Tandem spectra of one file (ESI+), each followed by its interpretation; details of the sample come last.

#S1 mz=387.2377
    55.0548 / 34 "C4H7+"
    67.0547 / 11 "C5H7+"
    69.0339 / 7 "C4H5O+"
    69.0703 / 7 "C5H9+"
    79.0545 / 21 "C6H7+"
    81.0702 / 13 "C6H9+"
    83.0857 / 31 "C6H11+"
    93.0700 / 4
    97.1013 / 88 "C7H13+"
    107.0857 / 29 "C8H11+"
    111.0804 / 3
    125.0962 / 100 "C8H13O+"
    135.0805 / 7 "C9H11O+"
    143.1069 / 13 "C8H15O2+"
    153.0911 / 10 "C9H13O2+"
    171.1017 / 12 "C9H15O3+"
    189.1123 / 65 "C9H17O4+ loss of C11H18O3"
    199.1328 / 7 "C11H19O3+ loss of C9H16O4"
    227.1281 / 10 "C12H19O4+ loss of C8H16O3"
    245.1387 / 6 "C12H21O5+ loss of C8H14O2"
    369.2266 / 5 "C20H33O6+ loss of H2O"
    387.2373 / 37 "C20H35O7+ (precursor)"
Call: Ion formula C20H35O7+; adduct and structure open. Confidence 1.00. Elutes at 3.8 min.

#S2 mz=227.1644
    55.0548 / 22 "C4H7+ loss of C9H16O3"
    67.0546 / 26 "C5H7+ loss of C8H16O3"
    71.0495 / 68 "C4H7O+ loss of C9H16O2"
    79.0545 / 18 "C6H7+ loss of C7H16O3"
    81.0702 / 25 "C6H9+ loss of C7H14O3"
    93.0700 / 20 "C7H9+ loss of C6H14O3"
    95.0857 / 23 "C7H11+ loss of C6H12O3"
    97.1014 / 53 "C7H13+ loss of C6H10O3"
    99.0805 / 27 "C6H11O+ loss of C7H12O2"
    105.0336 / 24 "C7H5O+ loss of C6H18O2"
    107.0855 / 48 "C8H11+ loss of C5H12O3"
    109.1012 / 71 "C8H13+ loss of C5H10O3"
    121.1011 / 23 "C9H13+ loss of C4H10O3"
    123.0805 / 28 "C8H11O+ loss of C5H12O2"
    125.0962 / 100 "C8H13O+ loss of C5H10O2"
    127.1117 / 27 "C8H15O+ loss of C5H8O2"
    133.1015 / 21 "C10H13+ loss of C3H10O3"
    149.1328 / 25 "C11H17+ loss of C2H6O3"
    151.1118 / 29 "C10H15O+ loss of C3H8O2"
    167.1434 / 36 "C11H19O+ loss of C2H4O2"
    189.1125 / 47
    209.1542 / 27 "C13H21O2+ loss of H2O"
Call: C13H23O3+; most likely C13H22O3 as [M+H]+. No structure assigned. Confidence 0.76. Elutes at 3.9 min.

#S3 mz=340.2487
    71.0495 / 3
    81.0699 / 4 "C6H9+"
    93.0699 / 4 "C7H9+"
    94.0653 / 9 "C6H8N+"
    95.0730 / 17
    95.0854 / 4
    98.0601 / 5 "C5H8NO+"
    99.0442 / 3
    105.0335 / 8 "C7H5O+"
    105.0700 / 5 "C8H9+"
    107.0856 / 7 "C8H11+"
    108.0810 / 6 "C7H10N+"
    109.1011 / 5 "C8H13+"
    122.0965 / 4
    123.1169 / 5 "C9H15+"
    133.1012 / 10 "C10H13+"
    149.0597 / 12 "C9H9O2+ loss of C10H25NO2"
    150.1279 / 100 "C10H16N+ loss of C9H18O4"
    163.0755 / 17 "C10H11O2+ loss of C9H23NO2"
    322.2079 / 3
    322.2379 / 52 "C19H32NO3+ loss of H2O"
    340.2481 / 20 "C19H34NO4+ (precursor)"
Call: C19H34NO4+; most likely C19H33NO4 as [M+H]+. No structure assigned. Confidence 0.86. Elutes at 4.0 min.

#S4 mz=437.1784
    81.0700 / 8 "C6H9+"
    91.0544 / 8 "C7H7+"
    93.0699 / 7 "C7H9+"
    95.0491 / 12 "C6H7O+"
    95.0857 / 9 "C7H11+"
    105.0700 / 9 "C8H9+"
    107.0857 / 9 "C8H11+"
    109.0648 / 8 "C7H9O+"
    117.0698 / 29 "C9H9+"
    121.0653 / 8 "C8H9O+"
    125.0962 / 8 "C8H13O+"
    131.0858 / 22 "C10H11+"
    133.1016 / 15 "C10H13+"
    135.0807 / 7 "C9H11O+"
    157.1013 / 11 "C12H13+"
    175.1121 / 22 "C12H15O+"
    193.1217 / 7 "C12H17O2+"
    197.0941 / 7 "C12H14NaO+"
    235.1338 / 8 "C14H19O3+"
    257.1150 / 12 "C14H18NaO3+ loss of C6H12O6"
    317.1372 / 28 "C16H22NaO5+ loss of C4H8O4"
    377.1575 / 100 "C18H26NaO7+ loss of C2H4O2"
Call: C20H30NaO9+; most likely C20H30O9 as [M+Na]+. No structure assigned. Confidence 0.97. Elutes at 3.9 min.

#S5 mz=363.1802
    55.0548 / 4 "C4H7+"
    81.0701 / 7 "C6H9+"
    83.0858 / 4 "C6H11+"
    93.0699 / 4 "C7H9+"
    99.0439 / 4 "C5H7O2+"
    109.0646 / 2 "C7H9O+"
    117.0699 / 3 "C9H9+"
    129.0695 / 2 "C10H9+"
    133.0288 / 3 "C8H5O2+"
    147.0441 / 5 "C9H7O2+"
    149.0235 / 40 "C8H5O3+"
    171.0802 / 3 "C12H11O+ loss of C8H16O5"
    193.0496 / 49 "C10H9O4+ loss of C10H18O2"
    229.1226 / 6 "C15H17O2+ loss of C5H10O4"
    237.0763 / 3 "C12H13O5+ loss of C8H14O"
    239.1063 / 3
    247.1311 / 3
    257.1175 / 16 "C16H17O3+ loss of C4H10O3"
    275.1278 / 8 "C16H19O4+ loss of C4H8O2"
    301.1437 / 6 "C18H21O4+ loss of C2H6O2"
    319.1542 / 51 "C18H23O5+ loss of C2H4O"
    363.1789 / 100 "C20H27O6+ (precursor)"
Call: Ion formula C20H27O6+; adduct and structure open. Confidence 0.99. Elutes at 3.9 min.

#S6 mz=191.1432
    69.0703 / 17 "C5H9+ loss of C8H10O"
    81.0700 / 9 "C6H9+ loss of C7H10O"
    83.0858 / 13 "C6H11+ loss of C7H8O"
    93.0698 / 11 "C7H9+ loss of C6H10O"
    95.0494 / 11 "C6H7O+ loss of C7H12"
    95.0856 / 11 "C7H11+ loss of C6H8O"
    105.0699 / 25 "C8H9+ loss of C5H10O"
    107.0856 / 29 "C8H11+ loss of C5H8O"
    109.0649 / 15 "C7H9O+ loss of C6H10"
    109.1013 / 36 "C8H13+ loss of C5H6O"
    119.0856 / 14 "C9H11+ loss of C4H8O"
    121.1013 / 18 "C9H13+ loss of C4H6O"
    131.0856 / 46 "C10H11+ loss of C3H8O"
    133.1012 / 92 "C10H13+ loss of C3H6O"
    135.0804 / 58 "C9H11O+ loss of C4H8"
    145.1013 / 25 "C11H13+ loss of C2H6O"
    147.1168 / 14 "C11H15+ loss of C2H4O"
    149.0961 / 18 "C10H13O+ loss of C3H6"
    149.1326 / 21 "C11H17+ loss of C2H2O"
    173.0965 / 9
    173.1326 / 60 "C13H17+ loss of H2O"
    191.1429 / 100 "C13H19O+ (precursor)"
Call: Level 3: related to the [M+H]+ ion of b-Caryophyllene oxide, C=C1CCC2OC2(C)CCC2C1CC2(C)C, with -C2H6 (-30.0470 Da). Formula C13H18O, [M+H]+. The link is tentative. Elutes at 3.8 min.

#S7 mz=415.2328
    55.0548 / 20 "C4H7+"
    67.0546 / 11 "C5H7+"
    69.0339 / 7 "C4H5O+"
    69.0702 / 4
    79.0545 / 7 "C6H7+"
    81.0701 / 7 "C6H9+"
    83.0493 / 2
    83.0857 / 26 "C6H11+"
    93.0700 / 4 "C7H9+"
    97.1012 / 88 "C7H13+"
    107.0856 / 21 "C8H11+"
    111.0804 / 3
    125.0961 / 100 "C8H13O+"
    135.0804 / 8 "C9H11O+"
    143.1067 / 6 "C8H15O2+"
    153.0911 / 8 "C9H13O2+"
    171.1017 / 11 "C9H15O3+"
    189.1122 / 67 "C9H17O4+"
    227.1280 / 26 "C12H19O4+ loss of C9H16O4"
    397.2224 / 6 "C21H33O7+ loss of H2O"
    415.2331 / 37 "C21H35O8+ (precursor)"
Call: Ion formula C21H35O8+; adduct and structure open. Confidence 0.94. Elutes at 3.9 min.

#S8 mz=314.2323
    67.0546 / 7 "C5H7+"
    79.0546 / 9 "C6H7+"
    81.0701 / 20 "C6H9+"
    85.0286 / 10 "C4H5O2+"
    85.1013 / 9 "C6H13+"
    93.0700 / 11 "C7H9+"
    95.0856 / 34 "C7H11+"
    96.0808 / 13 "C6H10N+"
    98.0965 / 45 "C6H12N+"
    113.0962 / 22 "C7H13O+"
    121.1011 / 17 "C9H13+ loss of C8H19NO4"
    122.0965 / 20 "C8H12N+ loss of C9H20O4"
    123.0805 / 45 "C8H11O+ loss of C9H21NO3"
    126.0913 / 22 "C7H12NO+ loss of C10H20O3"
    140.1070 / 100 "C8H14NO+ loss of C9H18O3"
    150.0916 / 8 "C9H12NO+ loss of C8H20O3"
    158.1178 / 77 "C8H16NO2+ loss of C9H16O2"
    168.1021 / 26 "C9H14NO2+ loss of C8H18O2"
    278.2122 / 8 "C17H28NO2+ loss of 2 H2O"
    296.1881 / 6
    296.2220 / 26 "C17H30NO3+ loss of H2O"
    314.2328 / 73 "C17H32NO4+ (precursor)"
Call: Ion formula C17H32NO4+; adduct and structure open. Confidence 1.00. Elutes at 3.8 min.

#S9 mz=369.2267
    55.0548 / 14 "C4H7+"
    67.0546 / 13 "C5H7+"
    79.0544 / 11 "C6H7+"
    81.0701 / 11 "C6H9+"
    83.0858 / 16 "C6H11+"
    93.0699 / 10 "C7H9+"
    97.1013 / 54 "C7H13+"
    107.0857 / 18 "C8H11+"
    109.1010 / 5 "C8H13+"
    111.0805 / 6 "C7H11O+"
    125.0962 / 68 "C8H13O+"
    127.1114 / 4 "C8H15O+"
    135.0812 / 9 "C9H11O+"
    135.1169 / 4 "C10H15+"
    143.1068 / 11 "C8H15O2+"
    153.0914 / 18 "C9H13O2+"
    171.1015 / 11 "C9H15O3+ loss of C11H18O3"
    189.1123 / 63 "C9H17O4+ loss of C11H16O2"
    227.1285 / 5 "C12H19O4+ loss of C8H14O2"
    277.1804 / 5 "C17H25O3+ loss of C3H8O3"
    351.1830 / 5
    369.2275 / 100 "C20H33O6+ (precursor)"
Call: Ion formula C20H33O6+; adduct and structure open. Confidence 0.98. Elutes at 3.8 min.

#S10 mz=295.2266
    67.0558 / 30
    69.0714 / 19
    71.0870 / 20
    79.0557 / 20
    81.0713 / 42
    83.0870 / 23
    93.0712 / 37
    95.0869 / 40
    99.0818 / 21
    107.0869 / 32
    109.1013 / 29 "C8H13+ loss of C10H18O3"
    111.0805 / 39 "C7H11O+ loss of C11H20O2"
    121.1013 / 28 "C9H13+ loss of C9H18O3"
    123.0805 / 20 "C8H11O+ loss of C10H20O2"
    133.1012 / 25 "C10H13+ loss of C8H18O3"
    135.1168 / 25 "C10H15+ loss of C8H16O3"
    137.0961 / 20 "C9H13O+ loss of C9H18O2"
    147.1169 / 24 "C11H15+ loss of C7H16O3"
    151.1119 / 28 "C10H15O+ loss of C8H16O2"
    165.1275 / 26 "C11H17O+ loss of C7H14O2"
    277.2163 / 100 "C18H29O2+ loss of H2O"
    295.2267 / 71 "C18H31O3+ (precursor)"
Call: Ion formula C18H31O3+; adduct and structure open. Confidence 1.00. Elutes at 3.8 min.

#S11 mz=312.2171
    79.0544 / 3
    81.0701 / 11 "C6H9+"
    95.0856 / 15 "C7H11+"
    96.0808 / 15 "C6H10N+"
    98.0965 / 48 "C6H12N+"
    99.0804 / 4 "C6H11O+"
    122.0965 / 22 "C8H12N+ loss of C9H18O4"
    123.0805 / 20 "C8H11O+ loss of C9H19NO3"
    140.1070 / 100 "C8H14NO+ loss of C9H16O3"
    141.0911 / 12 "C8H13O2+ loss of C9H17NO2"
    154.1225 / 3
    172.1332 / 4 "C9H18NO2+ loss of C8H12O2"
    252.1959 / 4 "C15H26NO2+ loss of C2H4O2"
    294.2076 / 8 "C17H28NO3+ loss of H2O"
    312.2172 / 73 "C17H30NO4+ (precursor)"
Call: Ion formula C17H30NO4+; adduct and structure open. Confidence 0.99. Elutes at 3.8 min.

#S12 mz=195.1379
    67.0546 / 50 "C5H7+ loss of C7H12O2"
    69.0703 / 15 "C5H9+ loss of C7H10O2"
    79.0545 / 27 "C6H7+ loss of C6H12O2"
    81.0337 / 16 "C5H5O+ loss of C7H14O"
    81.0701 / 100 "C6H9+ loss of C6H10O2"
    91.0543 / 27 "C7H7+ loss of C5H12O2"
    93.0700 / 68 "C7H9+ loss of C5H10O2"
    95.0856 / 47 "C7H11+ loss of C5H8O2"
    97.0649 / 19 "C6H9O+ loss of C6H10O"
    107.0856 / 36 "C8H11+ loss of C4H8O2"
    117.0698 / 16 "C9H9+ loss of C3H10O2"
    121.0648 / 13 "C8H9O+ loss of C4H10O"
    121.1012 / 15 "C9H13+ loss of C3H6O2"
    131.0856 / 19 "C10H11+ loss of C2H8O2"
    133.1012 / 48 "C10H13+ loss of C2H6O2"
    135.0806 / 15 "C9H11O+ loss of C3H8O"
    135.1168 / 84 "C10H15+ loss of C2H4O2"
    149.1327 / 41 "C11H17+ loss of CH2O2"
    151.0694 / 12
    159.1169 / 41 "C12H15+ loss of 2 H2O"
    177.1270 / 38 "C12H17O+ loss of H2O"
    195.1370 / 71 "C12H19O2+ (precursor)"
Call: Ion formula C12H19O2+; adduct and structure open. Confidence 1.00. Elutes at 3.9 min.

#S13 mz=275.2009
    81.0701 / 16 "C6H9+ loss of C12H18O2"
    93.0701 / 14 "C7H9+ loss of C11H18O2"
    95.0856 / 16 "C7H11+ loss of C11H16O2"
    99.0441 / 17 "C5H7O2+ loss of C13H20"
    105.0701 / 14 "C8H9+ loss of C10H18O2"
    107.0858 / 14 "C8H11+ loss of C10H16O2"
    109.1013 / 13 "C8H13+ loss of C10H14O2"
    119.0857 / 23 "C9H11+ loss of C9H16O2"
    121.1014 / 11 "C9H13+ loss of C9H14O2"
    131.0858 / 16 "C10H11+ loss of C8H16O2"
    133.1012 / 16 "C10H13+ loss of C8H14O2"
    135.0805 / 17 "C9H11O+ loss of C9H16O"
    135.1168 / 12 "C10H15+ loss of C8H12O2"
    145.1010 / 17 "C11H13+ loss of C7H14O2"
    147.1169 / 23 "C11H15+ loss of C7H12O2"
    159.1171 / 16 "C12H15+ loss of C6H12O2"
    171.1167 / 16 "C13H15+ loss of C5H12O2"
    177.1275 / 11 "C12H17O+ loss of C6H10O"
    189.1277 / 27 "C13H17O+ loss of C5H10O"
    217.1593 / 12 "C15H21O+ loss of C3H6O"
    257.1899 / 24 "C18H25O+ loss of H2O"
    275.2011 / 100 "C18H27O2+ (precursor)"
Call: Ion formula C18H27O2+; adduct and structure open. Confidence 1.00. Elutes at 4.0 min.

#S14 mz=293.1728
    67.0547 / 8 "C5H7+"
    81.0701 / 10 "C6H9+"
    91.0544 / 8 "C7H7+"
    93.0700 / 47 "C7H9+"
    95.0492 / 10 "C6H7O+ loss of C9H19NaO3"
    95.0856 / 12 "C7H11+ loss of C8H15NaO4"
    107.0855 / 10 "C8H11+ loss of C7H15NaO4"
    109.1014 / 9 "C8H13+ loss of C7H13NaO4"
    111.0805 / 16 "C7H11O+ loss of C8H15NaO3"
    123.0417 / 100 "C5H8NaO2+ loss of C10H18O2"
    123.0803 / 10 "C8H11O+ loss of C7H15NaO3"
    127.1117 / 12 "C8H15O+ loss of C7H11NaO3"
    133.1011 / 9 "C10H13+ loss of C5H13NaO4"
    137.0960 / 8 "C9H13O+ loss of C6H13NaO3"
    149.0962 / 11 "C10H13O+ loss of C5H13NaO3"
    151.1117 / 15 "C10H15O+ loss of C5H11NaO3"
    163.1119 / 10 "C11H15O+ loss of C4H11NaO3"
    177.0888 / 16 "C9H14NaO2+ loss of C6H12O2"
    183.0996 / 21 "C8H16NaO3+ loss of C7H10O"
    235.1306 / 31 "C12H20NaO3+ loss of C3H6O"
    275.2010 / 24
    293.1728 / 66 "C15H26NaO4+ (precursor)"
Call: Ion formula C15H26NaO4+; adduct and structure open. May be an in-source fragment. Confidence 0.97. Elutes at 4.0 min.

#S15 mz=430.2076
    87.0444 / 2
    89.0598 / 28 "C4H9O2+"
    105.0336 / 9 "C7H5O+"
    113.0598 / 4 "C6H9O2+"
    115.0390 / 15 "C5H7O3+"
    149.0598 / 100 "C9H9O2+"
    159.0654 / 4 "C7H11O4+"
    193.0860 / 15 "C11H13O3+"
    203.0915 / 9 "C9H15O5+"
    247.1178 / 5 "C11H19O6+ loss of C9H13NO3"
    307.1175 / 5
    351.1443 / 2
Call: C20H32NO9+; most likely C20H28O9 as [M+NH4]+. No structure assigned. Class: Benzene and substituted derivatives. Confidence 0.95. Elutes at 3.9 min.
Possible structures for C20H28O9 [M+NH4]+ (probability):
O=C(CCCC(=O)OCCOCCOC(=O)c1ccccc1)OCCOCCO (in silico) (0.12)
not listed (0.88)

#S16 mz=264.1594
    55.0547 / 3 "C4H7+"
    82.0653 / 3 "C5H8N+ loss of C10H14O3"
    93.0701 / 3 "C7H9+ loss of C8H13NO3"
    99.0442 / 9 "C5H7O2+ loss of C10H15NO"
    101.0598 / 7 "C5H9O2+ loss of C10H13NO"
    105.0699 / 2
    108.0809 / 10 "C7H10N+ loss of C8H12O3"
    119.0855 / 4 "C9H11+ loss of C6H11NO3"
    123.0804 / 5 "C8H11O+ loss of C7H11NO2"
    124.0757 / 2
    125.0600 / 2 "C7H9O2+ loss of C8H13NO"
    134.0965 / 59 "C9H12N+ loss of C6H10O3"
    136.1121 / 3 "C9H14N+ loss of C6H8O3"
    137.0959 / 4 "C9H13O+ loss of C6H9NO2"
    145.0885 / 3
    146.0964 / 13 "C10H12N+ loss of C5H10O3"
    165.0911 / 18 "C10H13O2+ loss of C5H9NO"
    183.1017 / 20 "C10H15O3+ loss of C5H7N"
    186.1271 / 5 "C13H16N+ loss of C2H6O3"
    228.1385 / 6 "C15H18NO+ loss of 2 H2O"
    246.1492 / 19 "C15H20NO2+ loss of H2O"
    264.1597 / 100 "C15H22NO3+ (precursor)"
Call: Ion formula C15H22NO3+; adduct and structure open. Confidence 0.99. Elutes at 4.0 min.

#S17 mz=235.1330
    67.0547 / 24 "C5H7+ loss of C9H12O3"
    81.0701 / 36 "C6H9+ loss of C8H10O3"
    91.0545 / 44 "C7H7+ loss of C7H12O3"
    93.0700 / 39 "C7H9+ loss of C7H10O3"
    95.0493 / 25 "C6H7O+ loss of C8H12O2"
    95.0856 / 30 "C7H11+ loss of C7H8O3"
    105.0700 / 51 "C8H9+ loss of C6H10O3"
    107.0857 / 22 "C8H11+ loss of C6H8O3"
    109.0651 / 27 "C7H9O+ loss of C7H10O2"
    117.0700 / 33 "C9H9+ loss of C5H10O3"
    119.0858 / 45 "C9H11+ loss of C5H8O3"
    121.1011 / 26 "C9H13+ loss of C5H6O3"
    129.0695 / 29 "C10H9+ loss of C4H10O3"
    131.0857 / 46 "C10H11+ loss of C4H8O3"
    133.1013 / 94 "C10H13+ loss of C4H6O3"
    142.0775 / 32 "C11H10+•"
    147.0807 / 28 "C10H11O+ loss of C4H8O2"
    147.1170 / 43 "C11H15+ loss of C3H4O3"
    157.1015 / 34 "C12H13+ loss of C2H6O3"
    175.1118 / 100 "C12H15O+ loss of C2H4O2"
    175.1478 / 36
    235.1322 / 92 "C14H19O3+ (precursor)"
Call: Ion formula C14H19O3+; adduct and structure open. Confidence 1.00. Elutes at 3.9 min.

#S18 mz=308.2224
    83.0493 / 6 "C5H7O+"
    93.0699 / 5 "C7H9+"
    95.0858 / 5 "C7H11+"
    107.0854 / 4 "C8H11+"
    108.0809 / 5 "C7H10N+"
    109.1013 / 6 "C8H13+ loss of C10H17NO3"
    125.0965 / 6 "C8H13O+ loss of C10H17NO2"
    127.0747 / 5 "C7H11O2+ loss of C11H19NO"
    133.1016 / 6 "C10H13+ loss of C8H17NO3"
    134.0967 / 11 "C9H12N+ loss of C9H18O3"
    146.0958 / 6 "C10H12N+ loss of C8H18O3"
    164.1069 / 5 "C10H14NO+ loss of C8H16O2"
    190.1228 / 5 "C12H16NO+ loss of C6H14O2"
    194.0810 / 16 "C10H12NO3+ loss of C8H18"
    206.1175 / 13 "C12H16NO2+ loss of C6H14O"
    224.1293 / 5 "C12H18NO3+ loss of C6H12"
    262.2166 / 7 "C17H28NO+ loss of CH2O2"
    272.1671 / 5
    272.2014 / 12 "C18H26NO+ loss of 2 H2O"
    290.1769 / 16
    290.2106 / 86 "C18H28NO2+ loss of H2O"
    308.2224 / 100 "C18H30NO3+ (precursor)"
Call: C18H30NO3+; most likely C18H29NO3 as [M+H]+. No structure assigned. Confidence 0.82. Elutes at 4.0 min.
Possible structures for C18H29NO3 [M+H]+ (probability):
12-(4-hydroxyanilino)dodecanoic acid, O=C(O)CCCCCCCCCCCNc1ccc(O)cc1 (0.06)
O=C(O)CC1(CN2CC3(CCCCC3)CC2=O)CCCCC1 (0.04)
not listed (0.90)

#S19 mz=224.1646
    69.0338 / 2
    71.0495 / 7 "C4H7O+ loss of C9H15NO"
    82.0653 / 3
    83.0857 / 2
    85.0650 / 4 "C5H9O+ loss of C8H13NO"
    97.1012 / 10 "C7H13+ loss of C6H9NO2"
    107.0856 / 18 "C8H11+ loss of C5H11NO2"
    108.0808 / 5 "C7H10N+ loss of C6H12O2"
    117.0698 / 2
    122.0964 / 4 "C8H12N+ loss of C5H10O2"
    125.0961 / 40 "C8H13O+ loss of C5H9NO"
    134.0964 / 100 "C9H12N+ loss of C4H10O2"
    136.1120 / 3
    143.1067 / 67 "C8H15O2+ loss of C5H7N"
    146.0964 / 10 "C10H12N+ loss of C3H10O2"
    148.1120 / 3
    188.1434 / 18 "C13H18N+ loss of 2 H2O"
    206.1540 / 32 "C13H20NO+ loss of H2O"
    224.1647 / 6 "C13H22NO2+ (precursor)"
Call: Ion formula C13H22NO2+; adduct and structure open. Confidence 1.00. Elutes at 3.7 min.

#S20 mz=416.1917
    81.0701 / 2
    89.0598 / 24 "C4H9O2+"
    99.0441 / 5 "C5H7O2+"
    101.0233 / 3
    105.0337 / 10 "C7H5O+"
    143.1080 / 2
    145.0503 / 4
    149.0599 / 100 "C9H9O2+"
    167.0704 / 5 "C9H11O3+"
    181.0494 / 3
    189.0763 / 4
    193.0858 / 11 "C11H13O3+"
    233.1024 / 7 "C10H17O6+ loss of C9H13NO3"
    274.1083 / 2
    293.1021 / 5
Call: C19H30NO9+; most likely C19H26O9 as [M+NH4]+. No structure assigned. Class: Benzene and substituted derivatives. Confidence 0.97. Elutes at 3.7 min.
Possible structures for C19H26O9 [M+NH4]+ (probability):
O=C(CCC(=O)OCCOCCOC(=O)c1ccccc1)OCCOCCO (in silico) (0.21)
not listed (0.79)

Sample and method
Organism or sample type: Homo sapiens
Instrument: Q Exactive
Treatment: bacteriophage therapy with antibiotics
Time: day 24
Extract: methanol-water (4:1)
Material: saliva swab
Method: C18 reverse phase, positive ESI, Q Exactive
Clinical group: Staphylococcus aureus device infection
Data set: Bacteriophage
